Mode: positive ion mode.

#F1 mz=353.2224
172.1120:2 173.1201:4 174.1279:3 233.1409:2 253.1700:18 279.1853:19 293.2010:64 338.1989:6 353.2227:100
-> Composition C22H29N2O2+; not identified further. (p = 0.98). Retention time: 360 s.
Peak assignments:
353.2227 C22H29N2O2+ (precursor)
293.2010 C20H25N2+ loss of C2H4O2
279.1853 C19H23N2+ loss of C3H6O2
253.1700 C17H21N2+ loss of C5H8O2
174.1279 C12H16N+ loss of C10H13NO2

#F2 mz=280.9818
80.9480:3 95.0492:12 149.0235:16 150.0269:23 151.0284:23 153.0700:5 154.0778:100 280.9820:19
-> No annotation. Retention time: 584 s.

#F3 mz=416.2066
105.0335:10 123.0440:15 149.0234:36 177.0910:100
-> Ion formula probably C23H30NO6+. (p = 0.65). Retention time: 344 s.
Peak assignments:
177.0910 C11H13O2+
149.0234 C8H5O3+
123.0440 C7H7O2+
105.0335 C7H5O+

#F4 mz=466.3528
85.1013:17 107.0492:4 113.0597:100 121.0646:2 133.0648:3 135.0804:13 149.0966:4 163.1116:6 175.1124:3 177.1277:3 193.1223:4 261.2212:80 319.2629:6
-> Composition C27H48NO5+; not identified further. Class: Benzene and substituted derivatives. (p = 0.99). Retention time: 429 s.
Peak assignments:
319.2629 C21H35O2+ loss of C6H13NO3
261.2212 C18H29O+
193.1223 C12H17O2+
163.1116 C11H15O+
135.0804 C9H11O+
113.0597 C6H9O2+
85.1013 C6H13+

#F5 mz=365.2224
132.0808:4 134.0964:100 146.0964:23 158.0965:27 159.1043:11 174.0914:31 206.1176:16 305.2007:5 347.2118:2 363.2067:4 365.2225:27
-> Ion C23H29N2O2+, likely [M+H]+ of C23H28N2O2; structure open. (p = 0.77). Retention time: 359 s.
Peak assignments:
365.2225 C23H29N2O2+ (precursor)
305.2007 C21H25N2+ loss of C2H4O2
206.1176 C12H16NO2+ loss of C11H13N
174.0914 C11H12NO+ loss of C12H17NO
159.1043 C11H13N+•
158.0965 C11H12N+
146.0964 C10H12N+
134.0964 C9H12N+

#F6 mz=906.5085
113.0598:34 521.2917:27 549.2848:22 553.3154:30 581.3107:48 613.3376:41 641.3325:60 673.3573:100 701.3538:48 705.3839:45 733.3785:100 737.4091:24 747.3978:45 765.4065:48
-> No annotation. Retention time: 351 s.

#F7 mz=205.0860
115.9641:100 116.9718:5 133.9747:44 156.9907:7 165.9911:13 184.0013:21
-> No confident match or formula. Retention time: 499 s.

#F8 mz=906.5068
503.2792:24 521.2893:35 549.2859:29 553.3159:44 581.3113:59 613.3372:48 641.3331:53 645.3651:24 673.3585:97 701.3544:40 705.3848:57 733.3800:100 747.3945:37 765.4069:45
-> Unknown. Retention time: 349 s.

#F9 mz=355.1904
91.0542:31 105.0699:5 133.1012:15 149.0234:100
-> Composition C22H27O4+; not identified further. (p = 0.99). Retention time: 361 s.
Peak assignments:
149.0234 C8H5O3+
133.1012 C10H13+
105.0699 C8H9+
91.0542 C7H7+

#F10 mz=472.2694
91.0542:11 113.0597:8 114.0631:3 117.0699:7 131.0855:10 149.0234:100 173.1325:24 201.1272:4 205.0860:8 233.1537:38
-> Ion formula probably C27H38NO6+. (p = 0.74). Retention time: 371 s.
Peak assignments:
233.1537 C15H21O2+
205.0860 C12H13O3+
173.1325 C13H17+
149.0234 C8H5O3+
131.0855 C10H11+
117.0699 C9H9+
113.0597 C6H9O2+
91.0542 C7H7+

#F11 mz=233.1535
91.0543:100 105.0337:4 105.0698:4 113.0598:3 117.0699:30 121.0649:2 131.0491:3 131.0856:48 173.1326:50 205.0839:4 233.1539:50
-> Composition C15H21O2+; not identified further. (p = 0.98). Retention time: 371 s.
Peak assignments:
233.1539 C15H21O2+ (precursor)
173.1326 C13H17+ loss of C2H4O2
131.0856 C10H11+ loss of C5H10O2
117.0699 C9H9+ loss of C6H12O2
105.0698 C8H9+ loss of C7H12O2
91.0543 C7H7+ loss of C8H14O2

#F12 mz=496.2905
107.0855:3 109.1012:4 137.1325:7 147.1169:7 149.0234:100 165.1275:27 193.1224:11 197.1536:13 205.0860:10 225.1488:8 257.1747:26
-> Ion formula probably C26H42NO8+. (p = 0.68). Retention time: 354 s.
Peak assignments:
257.1747 C14H25O4+
225.1488 C13H21O3+
205.0860 C12H13O3+
197.1536 C12H21O2+
193.1224 C12H17O2+
165.1275 C11H17O+
149.0234 C8H5O3+
147.1169 C11H15+
137.1325 C10H17+
109.1012 C8H13+

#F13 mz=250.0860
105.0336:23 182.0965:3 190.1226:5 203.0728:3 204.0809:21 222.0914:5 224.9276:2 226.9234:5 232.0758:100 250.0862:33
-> Composition C16H12NO2+; not identified further. (p = 1.00). Retention time: 600 s.
Peak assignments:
250.0862 C16H12NO2+ (precursor)
232.0758 C16H10NO+ loss of H2O
222.0914 C15H12NO+ loss of CO
204.0809 C15H10N+ loss of CH2O2
105.0336 C7H5O+ loss of C9H7NO

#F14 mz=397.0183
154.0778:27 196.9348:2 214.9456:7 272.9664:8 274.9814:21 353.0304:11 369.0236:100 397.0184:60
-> Not annotated. Retention time: 512 s.

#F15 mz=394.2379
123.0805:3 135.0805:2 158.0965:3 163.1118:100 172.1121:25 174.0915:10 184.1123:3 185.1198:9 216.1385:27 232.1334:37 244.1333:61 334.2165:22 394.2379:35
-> Composition C25H32NO3+; not identified further. (p = 1.00). Retention time: 389 s.
Peak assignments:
394.2379 C25H32NO3+ (precursor)
334.2165 C23H28NO+ loss of C2H4O2
244.1333 C15H18NO2+ loss of C10H14O
232.1334 C14H18NO2+ loss of C11H14O
216.1385 C14H18NO+ loss of C11H14O2
174.0915 C11H12NO+
172.1121 C12H14N+
163.1118 C11H15O+

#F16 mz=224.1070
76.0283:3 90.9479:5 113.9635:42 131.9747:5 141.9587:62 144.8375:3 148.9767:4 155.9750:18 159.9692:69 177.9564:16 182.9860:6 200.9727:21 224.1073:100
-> Unknown. Retention time: 467 s.

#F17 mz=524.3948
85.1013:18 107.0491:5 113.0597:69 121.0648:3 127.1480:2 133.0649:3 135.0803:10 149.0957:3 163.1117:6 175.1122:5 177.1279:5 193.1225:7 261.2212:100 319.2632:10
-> Composition C30H54NO6+; not identified further. (p = 0.97). Retention time: 437 s.
Peak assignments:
319.2632 C21H35O2+
261.2212 C18H29O+
193.1225 C12H17O2+
177.1279 C12H17O+
175.1122 C12H15O+
163.1117 C11H15O+
135.0803 C9H11O+
113.0597 C6H9O2+
107.0491 C7H7O+
85.1013 C6H13+

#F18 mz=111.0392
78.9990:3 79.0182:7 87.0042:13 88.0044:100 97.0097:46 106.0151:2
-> No confident match or formula. Retention time: 588 s.

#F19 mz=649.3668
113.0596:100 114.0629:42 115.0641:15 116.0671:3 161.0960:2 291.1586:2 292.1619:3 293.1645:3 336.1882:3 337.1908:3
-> Unknown. Retention time: 352 s.

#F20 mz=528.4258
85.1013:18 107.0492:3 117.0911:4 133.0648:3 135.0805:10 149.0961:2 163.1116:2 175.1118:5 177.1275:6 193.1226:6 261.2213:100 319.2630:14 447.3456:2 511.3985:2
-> Ion C30H58NO6+, likely [M+NH4]+ of C30H54O6; structure open. (p = 0.95). Retention time: 414 s.
Peak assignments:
261.2213 C18H29O+
193.1226 C12H17O2+
177.1275 C12H17O+
175.1118 C12H15O+
135.0805 C9H11O+
117.0911 C6H13O2+
85.1013 C6H13+

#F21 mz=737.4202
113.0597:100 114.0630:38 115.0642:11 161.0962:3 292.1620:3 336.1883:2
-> No confident match or formula. Retention time: 347 s.

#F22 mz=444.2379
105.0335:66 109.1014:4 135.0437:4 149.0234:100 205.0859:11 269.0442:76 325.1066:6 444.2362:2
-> Not annotated. Retention time: 371 s.

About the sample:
Organism: Homo sapiens
Acquired on: Q Exactive
Sample: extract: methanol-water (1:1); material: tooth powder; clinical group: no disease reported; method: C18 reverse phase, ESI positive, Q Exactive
Project: phase2 1000 teeth
